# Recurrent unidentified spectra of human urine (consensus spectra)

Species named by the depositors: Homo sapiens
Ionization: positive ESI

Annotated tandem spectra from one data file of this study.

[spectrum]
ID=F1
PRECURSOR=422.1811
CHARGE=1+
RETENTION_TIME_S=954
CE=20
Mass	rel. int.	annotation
175.1122	30
178.2247	40
187.1118	526	C13H15O+
193.1225	81	C12H17O2+
211.1326	69	C12H19O3+
229.1436	34
246.0820	47
246.1122	57	C14H16NO3+ loss of C7H12O5
246.1489	1000	C15H20NO2+ loss of C6H8O6
422.1813	39	C21H28NO8+ precursor
The ion is C21H28NO8+. Another ion of the same compound would help confirm this. Estimated probability 0.91.

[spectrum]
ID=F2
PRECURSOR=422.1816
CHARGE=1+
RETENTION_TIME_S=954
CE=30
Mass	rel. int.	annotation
72.0446	65	C3H6NO+
187.1120	1000	C13H15O+
246.1491	254	C15H20NO2+ loss of C6H8O6
Tentative composition C21H28NO8+. Another ion of the same compound would help confirm this. Estimated probability 0.90.

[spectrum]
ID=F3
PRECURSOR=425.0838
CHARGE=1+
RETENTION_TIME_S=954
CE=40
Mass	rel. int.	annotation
150.0373	65	C8H8NS+
178.0322	1000	C9H8NOS+
C18H21N2O6S2+; most likely C18H20N2O6S2 as [M+H]+. No structure assigned. Estimated probability 0.90.
Chance of each structure for C18H20N2O6S2 [M+H]+: CNCCN1C(=O)C(OS(=O)(=O)O)C(c2ccc(O)cc2)Sc2ccccc21 (in silico): 0.20 | CNCCN1C(=O)C(O)C(c2ccc(OS(=O)(=O)O)cc2)Sc2ccccc21 (in silico): 0.03 | something else: 0.77

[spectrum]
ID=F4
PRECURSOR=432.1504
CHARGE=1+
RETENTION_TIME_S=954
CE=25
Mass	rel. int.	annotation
89.0599	92	C4H9O2+
133.0860	89	C6H13O3+
221.0808	1000	C12H13O4+
404.1309	32
C18H26NO11+; most likely C18H22O11 as [M+NH4]+. No structure assigned. Another ion of the same compound would help confirm this. Estimated probability 0.91.

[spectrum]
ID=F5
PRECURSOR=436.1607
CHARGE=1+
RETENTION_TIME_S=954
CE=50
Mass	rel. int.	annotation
70.0652	33
72.0809	94	C4H10N+
85.0285	62	C4H5O2+
98.0602	88	C5H8NO+
115.0542	30
123.0442	246	C7H7O2+
133.0648	62	C9H9O+
137.0835	48
138.0915	165	C8H12NO+
147.0442	99	C9H7O2+
161.0598	155	C10H9O2+
171.0442	85	C11H7O2+
189.0547	1000	C11H9O3+
260.1282	428	C15H18NO3+ loss of C6H8O6
The ion is C21H26NO9+. Class: Organooxygen compounds. Estimated probability 0.99.
